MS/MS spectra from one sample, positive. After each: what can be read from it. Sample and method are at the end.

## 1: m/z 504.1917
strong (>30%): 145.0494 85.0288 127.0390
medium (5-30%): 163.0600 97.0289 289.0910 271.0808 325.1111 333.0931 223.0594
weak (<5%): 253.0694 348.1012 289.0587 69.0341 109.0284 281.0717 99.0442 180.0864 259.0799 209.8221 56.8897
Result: Likely formula C18H30O15 ([M+NH4]+, ion C18H34NO15+). Class: Organooxygen compounds. RT 1.9 min.
Assigned peaks: 85.0288 = C4H5O2+; 97.0289 = C5H5O2+; 127.0390 = C6H7O3+; 145.0494 = C6H9O4+; 163.0600 = C6H11O5+; 271.0808 = C12H15O7+

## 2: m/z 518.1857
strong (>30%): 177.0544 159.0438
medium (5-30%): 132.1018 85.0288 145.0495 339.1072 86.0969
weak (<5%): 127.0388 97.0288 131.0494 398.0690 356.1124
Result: Likely formula C22H28O13 ([M+NH4]+, ion C22H32NO13+). RT 1.9 min.
Assigned peaks: 85.0288 = C4H5O2+; 127.0388 = C6H7O3+; 145.0495 = C6H9O4+; 159.0438 = C10H7O2+; 177.0544 = C10H9O3+; 339.1072 = C16H19O8+

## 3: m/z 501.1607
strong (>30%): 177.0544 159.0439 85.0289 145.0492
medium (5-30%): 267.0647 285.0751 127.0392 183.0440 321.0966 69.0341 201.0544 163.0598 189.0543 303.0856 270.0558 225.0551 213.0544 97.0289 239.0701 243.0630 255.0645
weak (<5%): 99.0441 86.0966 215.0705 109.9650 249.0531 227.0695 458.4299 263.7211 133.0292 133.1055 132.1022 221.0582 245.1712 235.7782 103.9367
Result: Likely formula C22H28O13 ([M+H]+, ion C22H29O13+). RT 1.9 min.
Assigned peaks: 69.0341 = C4H5O+; 85.0289 = C4H5O2+; 97.0289 = C5H5O2+; 99.0441 = C5H7O2+; 127.0392 = C6H7O3+; 145.0492 = C6H9O4+; 159.0439 = C10H7O2+; 163.0598 = C6H11O5+; 177.0544 = C10H9O3+; 183.0440 = C12H7O2+; 189.0543 = C11H9O3+; 201.0544 = C12H9O3+; 213.0544 = C13H9O3+; 225.0551 = C14H9O3+; 239.0701 = C15H11O3+; 267.0647 = C16H11O4+; 321.0966 = C16H17O7+

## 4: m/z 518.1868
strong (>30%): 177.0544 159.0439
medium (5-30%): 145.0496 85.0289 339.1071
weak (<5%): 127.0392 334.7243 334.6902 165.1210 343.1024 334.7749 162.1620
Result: Likely formula C22H28O13 ([M+NH4]+, ion C22H32NO13+). RT 3.2 min.
Assigned peaks: 85.0289 = C4H5O2+; 127.0392 = C6H7O3+; 145.0496 = C6H9O4+; 159.0439 = C10H7O2+; 177.0544 = C10H9O3+; 339.1071 = C16H19O8+

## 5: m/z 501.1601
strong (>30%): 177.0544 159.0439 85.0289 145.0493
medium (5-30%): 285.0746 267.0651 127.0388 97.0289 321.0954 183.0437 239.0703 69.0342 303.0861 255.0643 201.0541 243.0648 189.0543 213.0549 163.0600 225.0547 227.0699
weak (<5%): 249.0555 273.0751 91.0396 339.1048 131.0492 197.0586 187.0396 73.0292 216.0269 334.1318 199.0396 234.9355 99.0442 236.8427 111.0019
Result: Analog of Torachrysone 8-O-|A-D-glucoside (COc1cc(OC2OC(COC3OC(CO)C(O)C(O)C3O)C(O)C(O)C2O)c2c(O)c(C(C)=O)c(C)cc2c1); mass difference -70.0419, -C4H6O. So [M+H]+ of C22H28O13. Treat the relationship as a lead only. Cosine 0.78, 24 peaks. RT 3.2 min.
Assigned peaks: 69.0342 = C4H5O+; 73.0292 = C3H5O2+; 85.0289 = C4H5O2+; 97.0289 = C5H5O2+; 127.0388 = C6H7O3+; 131.0492 = C9H7O+; 145.0493 = C6H9O4+; 159.0439 = C10H7O2+; 163.0600 = C6H11O5+; 177.0544 = C10H9O3+; 183.0437 = C12H7O2+; 189.0543 = C11H9O3+; 201.0541 = C12H9O3+; 213.0549 = C13H9O3+; 225.0547 = C14H9O3+; 243.0648 = C14H11O4+; 267.0651 = C16H11O4+; 303.0861 = C16H15O6+

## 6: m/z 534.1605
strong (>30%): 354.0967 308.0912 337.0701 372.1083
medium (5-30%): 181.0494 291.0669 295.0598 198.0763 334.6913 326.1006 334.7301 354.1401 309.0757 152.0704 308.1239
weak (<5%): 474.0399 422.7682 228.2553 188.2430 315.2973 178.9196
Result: The ion is C25H28NO12+. RT 3.2 min.
Assigned peaks: 152.0704 = C8H10NO2+; 181.0494 = C9H9O4+; 198.0763 = C9H12NO4+; 295.0598 = C17H11O5+; 308.0912 = C18H14NO4+; 309.0757 = C18H13O5+; 337.0701 = C19H13O6+; 354.0967 = C19H16NO6+; 372.1083 = C19H18NO7+

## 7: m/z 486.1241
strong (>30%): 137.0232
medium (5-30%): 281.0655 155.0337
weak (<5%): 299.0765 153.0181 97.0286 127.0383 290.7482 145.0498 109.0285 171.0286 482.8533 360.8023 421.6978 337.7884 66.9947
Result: Likely formula C20H20O13 ([M+NH4]+, ion C20H24NO13+). RT 3.6 min.
Possible structures for C20H20O13 [M+NH4]+ (probability): 12% O=C(OCC1OC(OC(=O)c2cc(O)c(O)c(O)c2)C(O)C(O)C1O)c1ccc(O)c(O)c1 (in silico); 88% something else
Assigned peaks: 137.0232 = C7H5O3+; 153.0181 = C7H5O4+; 155.0337 = C7H7O4+; 281.0655 = C13H13O7+; 299.0765 = C13H15O8+

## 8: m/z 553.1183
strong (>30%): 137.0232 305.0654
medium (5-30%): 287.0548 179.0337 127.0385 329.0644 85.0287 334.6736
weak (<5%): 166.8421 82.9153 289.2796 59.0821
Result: Likely formula C24H24O15 ([M+H]+, ion C24H25O15+). RT 3.9 min.
Possible structures for C24H24O15 [M+H]+ (probability): 11% O=C(O)CC(=O)OCC1OC(OC2=C(c3cc(O)c(O)c(O)c3)OC3C=C(O)C=C(O)C3=C2)C(O)C(O)C1O; 3% O=C(CC(=O)OC1OC(CO)C(O)C(O)C1O)OC1=C(c2ccc(O)c(O)c2)OC2C=C(O)C=C(O)C2C1=O; 86% something else
Assigned peaks: 85.0287 = C4H5O2+; 127.0385 = C6H7O3+; 137.0232 = C7H5O3+; 179.0337 = C9H7O4+; 287.0548 = C15H11O6+; 305.0654 = C15H13O7+

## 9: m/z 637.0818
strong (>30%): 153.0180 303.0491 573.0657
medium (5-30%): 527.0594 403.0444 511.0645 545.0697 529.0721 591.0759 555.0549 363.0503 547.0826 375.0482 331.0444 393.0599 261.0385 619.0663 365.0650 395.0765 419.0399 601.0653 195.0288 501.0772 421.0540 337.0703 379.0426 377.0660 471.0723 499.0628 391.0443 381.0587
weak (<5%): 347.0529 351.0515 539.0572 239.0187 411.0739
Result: Likely formula C30H20O16 ([M+H]+, ion C30H21O16+). RT 4.1 min.
Possible structures for C30H20O16 [M+H]+ (probability): 11% O=C1c2c(O)cc(O)cc2OC(c2cc(O)c(O)c(O)c2-c2c(-c3oc4cc(O)cc(O)c4c(=O)c3O)cc(O)c(O)c2O)C1O (in silico); 89% something else
Assigned peaks: 153.0180 = C7H5O4+; 195.0288 = C9H7O5+; 239.0187 = C10H7O7+; 331.0444 = C16H11O8+; 337.0703 = C19H13O6+; 363.0503 = C20H11O7+; 365.0650 = C20H13O7+; 377.0660 = C21H13O7+; 391.0443 = C21H11O8+; 393.0599 = C21H13O8+; 395.0765 = C21H15O8+; 471.0723 = C26H15O9+; 555.0549 = C29H15O12+ (loss of CH6O4); 573.0657 = C29H17O13+ (loss of CH2O2 + H2O); 591.0759 = C29H19O14+ (loss of CH2O2)

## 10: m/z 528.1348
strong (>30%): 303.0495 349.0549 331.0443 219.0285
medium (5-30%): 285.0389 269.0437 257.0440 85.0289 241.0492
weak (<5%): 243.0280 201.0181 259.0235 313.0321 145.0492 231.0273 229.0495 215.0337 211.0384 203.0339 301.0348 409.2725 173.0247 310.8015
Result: Likely formula C22H22O14 ([M+NH4]+, ion C22H26NO14+). RT 4.1 min.
Assigned peaks: 85.0289 = C4H5O2+; 219.0285 = C11H7O5+; 241.0492 = C14H9O4+; 257.0440 = C14H9O5+; 285.0389 = C15H9O6+; 303.0495 = C15H11O7+; 331.0443 = C16H11O8+; 349.0549 = C16H13O9+

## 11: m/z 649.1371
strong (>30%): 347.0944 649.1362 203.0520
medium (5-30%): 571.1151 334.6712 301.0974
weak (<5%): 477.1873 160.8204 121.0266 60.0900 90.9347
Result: The ion is C27H30NaO17+. Class: Flavonoids. RT 4.4 min.
Possible structures for C27H30O17 [M+Na]+ (probability): 12% O=c1c(O)c(-c2ccc(O)c(O)c2)oc2cc(OC3OC(COC4OC(CO)C(O)C(O)C4O)C(O)C(O)C3O)cc(O)c12; 4% O=c1cc(-c2cc(O)c(O)c(OC3OC(COC4OC(CO)C(O)C(O)C4O)C(O)C(O)C3O)c2)oc2cc(O)cc(O)c12; 84% something else
Assigned peaks: 203.0520 = C6H12NaO6+; 347.0944 = C12H20NaO10+; 649.1362 = C27H30NaO17+ precursor

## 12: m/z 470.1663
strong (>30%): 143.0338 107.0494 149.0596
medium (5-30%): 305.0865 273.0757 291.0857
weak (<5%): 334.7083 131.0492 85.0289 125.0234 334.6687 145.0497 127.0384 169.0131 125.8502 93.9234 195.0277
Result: Likely formula C21H24O11 ([M+NH4]+, ion C21H28NO11+). RT 4.5 min.
Assigned peaks: 107.0494 = C7H7O+; 143.0338 = C6H7O4+; 149.0596 = C9H9O2+; 273.0757 = C15H13O5+; 291.0857 = C15H15O6+; 305.0865 = C12H17O9+

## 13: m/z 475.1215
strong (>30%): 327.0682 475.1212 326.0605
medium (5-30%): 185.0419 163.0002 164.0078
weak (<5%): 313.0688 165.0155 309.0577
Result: Likely formula C21H24O11 ([M+Na]+, ion C21H24NaO11+). RT 4.5 min.
Assigned peaks: 163.0002 = C6H4NaO4+; 185.0419 = C6H10NaO5+; 326.0605 = C12H15NaO9+•; 327.0682 = C12H16NaO9+; 475.1212 = C21H24NaO11+ precursor

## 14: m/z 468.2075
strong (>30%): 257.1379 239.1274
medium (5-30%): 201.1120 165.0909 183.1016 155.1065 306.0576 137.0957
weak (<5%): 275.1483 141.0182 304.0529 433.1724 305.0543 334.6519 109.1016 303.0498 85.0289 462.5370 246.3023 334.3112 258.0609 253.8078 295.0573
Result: Likely formula C19H30O12 ([M+NH4]+, ion C19H34NO12+). Class: Fatty Acyls. RT 4.6 min.
Assigned peaks: 137.0957 = C9H13O+; 141.0182 = C6H5O4+; 155.1065 = C9H15O2+; 165.0909 = C10H13O2+; 183.1016 = C10H15O3+; 201.1120 = C10H17O4+; 239.1274 = C13H19O4+; 257.1379 = C13H21O5+; 275.1483 = C13H23O6+

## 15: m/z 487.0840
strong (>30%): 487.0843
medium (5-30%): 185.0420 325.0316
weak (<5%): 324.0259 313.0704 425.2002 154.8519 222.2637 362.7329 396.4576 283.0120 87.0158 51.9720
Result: The ion is C21H20NaO12+. RT 4.7 min.
Possible structures for C21H20O12 [M+Na]+ (probability): 14% Hyperoside, O=c1c(OC2OC(CO)C(O)C(O)C2O)c(-c2ccc(O)c(O)c2)oc2cc(O)cc(O)c12; 7% Isoquercitroside, O=c1c(OC2OC(C(O)CO)C(O)C2O)c(-c2ccc(O)c(O)c2)oc2cc(O)cc(O)c12; 79% something else
Assigned peaks: 185.0420 = C6H10NaO5+; 313.0704 = C17H13O6+; 325.0316 = C15H10NaO7+; 487.0843 = C21H20NaO12+ precursor

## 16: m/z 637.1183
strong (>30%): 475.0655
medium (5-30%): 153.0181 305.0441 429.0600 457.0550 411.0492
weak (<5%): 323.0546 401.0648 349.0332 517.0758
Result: Likely formula C31H24O15 ([M+H]+, ion C31H25O15+). RT 4.9 min.
Assigned peaks: 153.0181 = C7H5O4+; 429.0600 = C24H13O8+; 457.0550 = C25H13O9+; 475.0655 = C25H15O10+

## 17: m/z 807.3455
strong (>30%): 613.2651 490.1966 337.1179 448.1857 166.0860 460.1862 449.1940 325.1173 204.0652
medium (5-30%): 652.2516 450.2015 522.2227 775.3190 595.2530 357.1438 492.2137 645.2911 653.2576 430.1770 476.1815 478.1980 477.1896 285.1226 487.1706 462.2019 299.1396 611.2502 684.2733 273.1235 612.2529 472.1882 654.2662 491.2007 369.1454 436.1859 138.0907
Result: Likely formula C41H50N4O13 ([M+H]+, ion C41H51N4O13+). Class: Tetrapyrroles and derivatives. RT 5.3 min.
Possible structures for C41H50N4O13 [M+H]+ (probability): 48% C=CC1=C(C)C(Cc2[nH]c(C3c4[nH]c(Cc5[nH]c(C=O)c(C)c5CCOC5OC(CO)C(O)C(O)C5O)c(C)c4C(=O)C3C(=O)OC)c(CCC(=O)O)c2C)NC1=O; 52% something else
Assigned peaks: 138.0907 = C8H12NO+; 166.0860 = C9H12NO2+; 204.0652 = C11H10NO3+; 273.1235 = C15H17N2O3+; 299.1396 = C17H19N2O3+; 337.1179 = C19H17N2O4+; 369.1454 = C20H21N2O5+; 430.1770 = C25H24N3O4+; 436.1859 = C24H26N3O5+; 448.1857 = C22H28N2O8+•; 449.1940 = C25H27N3O5+•; 450.2015 = C22H30N2O8+•; 460.1862 = C26H26N3O5+; 462.2019 = C26H28N3O5+; 472.1882 = C27H26N3O5+; 476.1815 = C26H26N3O6+; 477.1896 = C26H27N3O6+•; 478.1980 = C26H28N3O6+; 487.1706 = C24H27N2O9+; 490.1966 = C27H28N3O6+; 492.2137 = C27H30N3O6+; 522.2227 = C28H32N3O7+; 652.2516 = C33H38N3O11+; 653.2576 = C33H39N3O11+•; 654.2662 = C33H40N3O11+; 775.3190 = C40H47N4O12+ (loss of CH4O)

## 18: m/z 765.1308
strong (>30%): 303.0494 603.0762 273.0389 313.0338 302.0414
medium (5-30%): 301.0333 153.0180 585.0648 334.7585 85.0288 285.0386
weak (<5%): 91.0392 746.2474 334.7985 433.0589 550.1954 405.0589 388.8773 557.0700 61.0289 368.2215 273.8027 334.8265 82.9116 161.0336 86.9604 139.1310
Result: Likely formula C36H28O19 ([M+H]+, ion C36H29O19+). Class: Flavonoids. RT 5.5 min.
Possible structures for C36H28O19 [M+H]+ (probability): 6% O=C1c2c(O)cc(O)cc2OC2(c3ccc(OC4OC(CO)C(O)C(O)C4O)c(O)c3)Oc3ccc(-c4oc5cc(O)cc(O)c5c(=O)c4O)cc3OC12O; 5% O=C1c2c(O)cc(O)cc2OC2(c3ccc(O)c(O)c3)OC12c1c(O)cc(O)c2c(=O)c(O)c(-c3ccc(OC4OC(CO)C(O)C(O)C4O)c(O)c3)oc12; 3% O=C1c2c(O)cc(O)cc2OC2(c3ccc(O)c(O)c3)Oc3ccc(-c4oc5cc(O)cc(O)c5c(=O)c4OC4OC(CO)C(O)C(O)C4O)cc3OC12O (in silico); 86% something else
Assigned peaks: 85.0288 = C4H5O2+; 91.0392 = C3H7O3+; 153.0180 = C7H5O4+; 273.0389 = C14H9O6+; 303.0494 = C15H11O7+; 313.0338 = C16H9O7+; 603.0762 = C30H19O14+

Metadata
Source: Cypripedium reginae
Acquired on: Orbitrap Fusion
Study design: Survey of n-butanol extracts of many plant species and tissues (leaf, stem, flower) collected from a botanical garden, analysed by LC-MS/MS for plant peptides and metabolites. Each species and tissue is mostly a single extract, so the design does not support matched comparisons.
Material: flower
Setting: botanical garden, adult live plants
Dataset: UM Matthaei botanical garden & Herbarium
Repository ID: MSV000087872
